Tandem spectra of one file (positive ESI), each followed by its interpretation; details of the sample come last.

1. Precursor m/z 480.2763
# big peaks (>30%)
126.021 [C2H8NO3S+], 159.116 [C12H15+], 199.150 [C12H23S+], 208.064 [C7H14NO4S+], 213.164 [C16H21+], 225.164 [C17H21+], 229.158 [C16H21O+], 243.171, 335.233 [C24H31O+], 337.249 [C24H33O+], 353.247
# mid-size peaks (5-30%)
161.131 [C12H17+], 211.146 [C16H19+], 462.268 [C26H40NO4S+ (H2O lost)]
ID: Composition C26H42NO5S+; not identified further. Estimated probability 0.99. tR 211 s.

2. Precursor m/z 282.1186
# big peaks (>30%)
150.077 [C6H8N5+], 152.057 [C5H6N5O+]
# mid-size peaks (5-30%)
136.062 [C5H6N5+], 151.083, 153.044, 221.021
# small peaks (<5%)
104.107, 110.033, 132.107, 137.050, 152.085, 171.080, 186.073, 195.118
ID: Composition C11H16N5O4+; not identified further. Estimated probability 1.00. tR 47 s.

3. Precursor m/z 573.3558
# big peaks (>30%)
502.297 [C29H44NO4S+ (H9NO3 lost)], 520.307 [C29H46NO5S+ (2 H2O + NH3 lost)], 521.311
# mid-size peaks (5-30%)
126.022 [C2H8NO3S+], 145.101 [C11H13+], 250.109, 251.180, 279.209, 377.282, 378.286, 395.293, 396.295, 503.300, 522.309
ID: Ion C29H53N2O7S+, likely [M+NH4]+ of C29H49NO7S; structure open. Estimated probability 0.91. tR 280 s.

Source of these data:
Source given for the study: animalia
Instrument: maXis
Preparation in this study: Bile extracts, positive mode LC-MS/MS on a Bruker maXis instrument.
Method: positive mode LC-MS/MS, maXis
Material: bile
Project: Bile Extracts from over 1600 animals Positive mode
